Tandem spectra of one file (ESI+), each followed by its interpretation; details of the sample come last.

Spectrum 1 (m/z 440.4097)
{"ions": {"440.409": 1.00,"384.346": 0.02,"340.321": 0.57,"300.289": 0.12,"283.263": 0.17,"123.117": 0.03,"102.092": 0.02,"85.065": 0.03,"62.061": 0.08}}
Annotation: C27H54NO3+; most likely C27H53NO3 as [M+H]+. No structure assigned. Likely class: Fatty Acyls. Observed at 450 s.
Structure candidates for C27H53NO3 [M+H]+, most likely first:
  CCCCCCCCCCCCCCCC(=O)OCCN1C(C)(C)CC(O)CC1(C)C (in silico) 0.20
  none of these 0.80
Peak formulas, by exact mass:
  440.409 C27H54NO3+ (precursor)
  340.321 C21H42NO2+
  300.289 C18H38NO2+
  283.263 C18H35O2+
  123.117 C9H15+
  85.065 C5H9O+
  62.061 C2H8NO+

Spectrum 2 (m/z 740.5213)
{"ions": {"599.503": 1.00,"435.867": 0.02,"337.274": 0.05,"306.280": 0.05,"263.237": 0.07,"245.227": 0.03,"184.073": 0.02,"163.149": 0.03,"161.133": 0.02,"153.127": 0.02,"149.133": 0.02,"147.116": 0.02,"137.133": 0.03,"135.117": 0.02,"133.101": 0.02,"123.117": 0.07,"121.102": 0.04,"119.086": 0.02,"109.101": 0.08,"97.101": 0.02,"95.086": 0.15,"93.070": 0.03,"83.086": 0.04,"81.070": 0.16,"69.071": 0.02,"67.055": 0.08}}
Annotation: Level 3: PE 36:4 | C41H74NO8P | [M+H]+. Observed at 505 s.
Peak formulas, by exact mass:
  599.503 C39H67O4+
  337.274 C21H37O3+
  306.280 C20H36NO+
  263.237 C18H31O+
  123.117 C9H15+
  121.102 C9H13+
  109.101 C8H13+
  95.086 C7H11+
  81.070 C6H9+
  67.055 C5H7+

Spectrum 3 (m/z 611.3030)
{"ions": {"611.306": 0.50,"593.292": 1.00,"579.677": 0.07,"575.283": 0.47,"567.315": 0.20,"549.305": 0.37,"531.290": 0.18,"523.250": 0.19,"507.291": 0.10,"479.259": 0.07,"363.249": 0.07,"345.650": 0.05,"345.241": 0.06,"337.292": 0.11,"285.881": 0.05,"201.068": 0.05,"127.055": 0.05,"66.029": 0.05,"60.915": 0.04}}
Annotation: C29H48NaO12+; most likely C29H48O12 as [M+Na]+. No structure assigned. Likely class: Prenol lipids. Observed at 375 s.
Peak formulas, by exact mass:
  611.306 C29H48NaO12+ (precursor)
  593.292 C29H46NaO11+ (loss of H2O)
  567.315 C28H48NaO10+ (loss of CO2)
  549.305 C28H46NaO9+ (loss of CH2O3)
  523.250 C25H40NaO10+ (loss of C4H8O2)
  507.291 C26H44NaO8+
  363.249 C20H36NaO4+
  127.055 C10H7+

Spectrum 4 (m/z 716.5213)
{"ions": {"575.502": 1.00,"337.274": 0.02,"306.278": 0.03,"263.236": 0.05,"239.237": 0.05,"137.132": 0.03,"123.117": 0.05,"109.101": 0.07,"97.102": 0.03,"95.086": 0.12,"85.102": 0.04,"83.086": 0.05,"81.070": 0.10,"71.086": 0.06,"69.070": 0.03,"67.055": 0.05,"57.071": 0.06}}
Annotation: Level 3: PE 34:2 | C39H74NO8P | [M+H]+. Observed at 506 s.
Peak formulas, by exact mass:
  575.502 C37H67O4+
  263.236 C18H31O+
  239.237 C16H31O+
  123.117 C9H15+
  109.101 C8H13+
  95.086 C7H11+
  85.102 C6H13+
  83.086 C6H11+
  81.070 C6H9+
  71.086 C5H11+
  67.055 C5H7+
  57.071 C4H9+

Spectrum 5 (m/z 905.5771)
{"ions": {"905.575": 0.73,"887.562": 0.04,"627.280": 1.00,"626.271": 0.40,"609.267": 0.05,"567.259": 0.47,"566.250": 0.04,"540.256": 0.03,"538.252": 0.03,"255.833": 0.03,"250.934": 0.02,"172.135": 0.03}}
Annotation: Unknown. Observed at 492 s.

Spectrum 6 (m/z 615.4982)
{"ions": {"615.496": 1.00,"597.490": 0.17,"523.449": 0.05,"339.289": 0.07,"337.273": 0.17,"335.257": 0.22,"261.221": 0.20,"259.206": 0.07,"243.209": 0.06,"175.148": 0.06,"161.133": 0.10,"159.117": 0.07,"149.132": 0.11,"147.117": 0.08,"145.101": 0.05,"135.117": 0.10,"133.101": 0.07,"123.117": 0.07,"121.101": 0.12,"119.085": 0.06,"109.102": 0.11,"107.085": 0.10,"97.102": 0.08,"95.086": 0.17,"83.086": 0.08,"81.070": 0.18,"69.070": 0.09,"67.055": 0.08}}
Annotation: Ion formula C39H67O5+; adduct and structure open. Likely class: Glycerolipids. Observed at 502 s.
Peak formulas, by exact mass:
  615.496 C39H67O5+ (precursor)
  597.490 C39H65O4+ (loss of H2O)
  523.449 C36H59O2+ (loss of C3H8O3)
  339.289 C21H39O3+
  337.273 C21H37O3+
  335.257 C21H35O3+
  261.221 C18H29O+
  259.206 C18H27O+
  175.148 C13H19+
  161.133 C12H17+
  159.117 C12H15+
  149.132 C11H17+
  147.117 C11H15+
  145.101 C11H13+
  135.117 C10H15+
  133.101 C10H13+
  123.117 C9H15+
  121.101 C9H13+
  119.085 C9H11+
  109.102 C8H13+
  107.085 C8H11+
  97.102 C7H13+
  95.086 C7H11+
  83.086 C6H11+
  81.070 C6H9+
  69.070 C5H9+
  67.055 C5H7+

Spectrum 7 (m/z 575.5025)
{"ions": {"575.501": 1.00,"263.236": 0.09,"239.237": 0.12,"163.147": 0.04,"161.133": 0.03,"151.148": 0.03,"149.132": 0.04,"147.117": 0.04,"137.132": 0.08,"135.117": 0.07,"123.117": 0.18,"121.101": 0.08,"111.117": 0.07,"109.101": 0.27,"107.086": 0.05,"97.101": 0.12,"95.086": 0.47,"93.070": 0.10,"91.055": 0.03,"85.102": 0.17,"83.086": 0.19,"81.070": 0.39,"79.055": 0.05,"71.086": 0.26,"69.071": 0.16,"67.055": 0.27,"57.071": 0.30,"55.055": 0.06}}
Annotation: Ion formula C37H67O4+; adduct and structure open. Likely class: Glycerolipids. Observed at 504 s.
Peak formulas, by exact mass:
  575.501 C37H67O4+ (precursor)
  263.236 C18H31O+
  239.237 C16H31O+
  161.133 C12H17+
  151.148 C11H19+
  149.132 C11H17+
  147.117 C11H15+
  137.132 C10H17+
  135.117 C10H15+
  123.117 C9H15+
  121.101 C9H13+
  111.117 C8H15+
  109.101 C8H13+
  107.086 C8H11+
  97.101 C7H13+
  95.086 C7H11+
  93.070 C7H9+
  91.055 C7H7+
  85.102 C6H13+
  83.086 C6H11+
  81.070 C6H9+
  79.055 C6H7+
  71.086 C5H11+
  69.071 C5H9+
  67.055 C5H7+
  57.071 C4H9+
  55.055 C4H7+

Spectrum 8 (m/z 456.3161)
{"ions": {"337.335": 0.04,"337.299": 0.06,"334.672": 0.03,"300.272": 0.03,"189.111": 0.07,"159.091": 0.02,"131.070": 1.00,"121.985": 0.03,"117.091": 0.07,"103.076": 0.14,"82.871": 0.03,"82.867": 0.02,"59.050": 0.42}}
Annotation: C21H46NO9+; most likely C21H42O9 as [M+NH4]+. No structure assigned. Likely class: Organooxygen compounds. Observed at 375 s.
Structure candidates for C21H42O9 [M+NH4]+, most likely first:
  CC(O)COC(C)COC(C)COC(C)COC(C)COC(C)COC(C)C(=O)O (in silico) 0.15
  CC(O)COC(C)COC(C)COC(C)COC(C)COC(C)COCCC(=O)O 0.05
  none of these 0.80
Peak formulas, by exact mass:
  131.070 C6H11O3+
  117.091 C6H13O2+
  103.076 C5H11O2+
  59.050 C3H7O+

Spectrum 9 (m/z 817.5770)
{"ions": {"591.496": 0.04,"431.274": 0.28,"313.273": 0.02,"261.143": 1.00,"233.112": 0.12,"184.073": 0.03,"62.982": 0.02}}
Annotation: Unassigned. Observed at 457 s.

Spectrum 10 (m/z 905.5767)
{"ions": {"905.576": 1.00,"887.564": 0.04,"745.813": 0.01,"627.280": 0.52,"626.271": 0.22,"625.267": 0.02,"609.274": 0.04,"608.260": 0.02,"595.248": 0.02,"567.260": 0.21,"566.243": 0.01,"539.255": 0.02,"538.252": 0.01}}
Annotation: No annotation. Observed at 500 s.

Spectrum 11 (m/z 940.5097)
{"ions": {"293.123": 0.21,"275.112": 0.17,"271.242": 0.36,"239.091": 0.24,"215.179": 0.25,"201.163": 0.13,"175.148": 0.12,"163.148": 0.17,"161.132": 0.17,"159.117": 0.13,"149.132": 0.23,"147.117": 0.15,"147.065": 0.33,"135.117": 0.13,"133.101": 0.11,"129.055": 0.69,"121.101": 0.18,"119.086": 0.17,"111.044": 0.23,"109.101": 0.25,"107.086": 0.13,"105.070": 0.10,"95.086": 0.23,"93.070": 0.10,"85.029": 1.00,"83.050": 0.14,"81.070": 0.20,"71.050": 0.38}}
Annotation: Hexsose-deoxyHexose + Hexsose-deoxyHexose + C20H32, C=CC(C)(CCC=C(C)CCC=C(C)CCC=C(C)COC1OC(COC2OC(C)C(O)C(O)C2O)C(O)C(O)C1O)OC1OC(CO)C(OC2OC(C)C(O)C(O)C2O)C(O)C1O or a close isomer (C44H74O20, [M+NH4]+). Likely class: Prenol lipids. Observed at 345 s.
Peak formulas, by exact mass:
  293.123 C12H21O8+
  275.112 C12H19O7+
  271.242 C20H31+
  239.091 C12H15O5+
  215.179 C16H23+
  175.148 C13H19+
  163.148 C12H19+
  161.132 C12H17+
  159.117 C12H15+
  149.132 C11H17+
  147.117 C11H15+
  147.065 C6H11O4+
  135.117 C10H15+
  133.101 C10H13+
  129.055 C6H9O3+
  121.101 C9H13+
  119.086 C9H11+
  111.044 C6H7O2+
  109.101 C8H13+
  107.086 C8H11+
  105.070 C8H9+
  95.086 C7H11+
  93.070 C7H9+
  85.029 C4H5O2+
  83.050 C5H7O+
  81.070 C6H9+
  71.050 C4H7O+

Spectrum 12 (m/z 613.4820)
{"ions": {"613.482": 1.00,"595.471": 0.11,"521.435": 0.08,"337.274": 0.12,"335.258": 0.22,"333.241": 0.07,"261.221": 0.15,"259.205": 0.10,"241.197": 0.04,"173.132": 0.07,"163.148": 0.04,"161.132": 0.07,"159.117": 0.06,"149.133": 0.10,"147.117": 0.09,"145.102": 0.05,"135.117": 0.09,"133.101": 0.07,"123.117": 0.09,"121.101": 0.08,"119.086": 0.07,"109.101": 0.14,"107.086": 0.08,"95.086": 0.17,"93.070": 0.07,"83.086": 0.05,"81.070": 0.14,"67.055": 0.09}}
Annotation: C39H65O5+; most likely C39H64O5 as [M+H]+. No structure assigned. Likely class: Glycerolipids. Observed at 469 s.
Peak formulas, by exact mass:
  613.482 C39H65O5+ (precursor)
  595.471 C39H63O4+ (loss of H2O)
  521.435 C36H57O2+ (loss of C3H8O3)
  337.274 C21H37O3+
  335.258 C21H35O3+
  333.241 C21H33O3+
  261.221 C18H29O+
  259.205 C18H27O+
  173.132 C13H17+
  163.148 C12H19+
  161.132 C12H17+
  159.117 C12H15+
  149.133 C11H17+
  147.117 C11H15+
  145.102 C11H13+
  135.117 C10H15+
  133.101 C10H13+
  123.117 C9H15+
  121.101 C9H13+
  119.086 C9H11+
  109.101 C8H13+
  107.086 C8H11+
  95.086 C7H11+
  93.070 C7H9+
  83.086 C6H11+
  81.070 C6H9+
  67.055 C5H7+

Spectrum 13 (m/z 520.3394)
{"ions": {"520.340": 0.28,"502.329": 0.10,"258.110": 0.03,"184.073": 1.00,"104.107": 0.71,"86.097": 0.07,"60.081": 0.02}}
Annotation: lysophosphatidylcholine; LPC 18:2; C26H50NO7P; [M+H]+. Observed at 483 s.
Peak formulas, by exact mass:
  520.340 C26H51NO7P+ (precursor)
  502.329 C26H49NO6P+ (loss of H2O)
  184.073 C5H15NO4P+
  104.107 C5H14NO+
  86.097 C5H12N+

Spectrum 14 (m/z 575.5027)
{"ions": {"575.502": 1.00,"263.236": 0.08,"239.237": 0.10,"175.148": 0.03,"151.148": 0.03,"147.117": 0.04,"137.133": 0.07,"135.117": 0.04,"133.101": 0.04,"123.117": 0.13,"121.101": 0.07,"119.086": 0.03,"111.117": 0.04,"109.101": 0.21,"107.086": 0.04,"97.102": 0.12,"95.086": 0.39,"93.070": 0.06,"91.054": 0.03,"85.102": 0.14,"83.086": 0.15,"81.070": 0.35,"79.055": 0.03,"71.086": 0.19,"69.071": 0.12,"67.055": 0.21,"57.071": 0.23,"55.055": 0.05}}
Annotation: Ion formula C37H67O4+; adduct and structure open. Likely class: Glycerolipids. Observed at 452 s.
Peak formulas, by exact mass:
  575.502 C37H67O4+ (precursor)
  263.236 C18H31O+
  239.237 C16H31O+
  175.148 C13H19+
  151.148 C11H19+
  147.117 C11H15+
  137.133 C10H17+
  135.117 C10H15+
  133.101 C10H13+
  123.117 C9H15+
  121.101 C9H13+
  119.086 C9H11+
  111.117 C8H15+
  109.101 C8H13+
  107.086 C8H11+
  97.102 C7H13+
  95.086 C7H11+
  93.070 C7H9+
  91.054 C7H7+
  85.102 C6H13+
  83.086 C6H11+
  81.070 C6H9+
  79.055 C6H7+
  71.086 C5H11+
  69.071 C5H9+
  67.055 C5H7+
  57.071 C4H9+
  55.055 C4H7+

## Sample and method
Species: Capsicum annuum
MS platform: Orbitrap Fusion
Setting: botanical garden, adult live plants
Material: flower
Project: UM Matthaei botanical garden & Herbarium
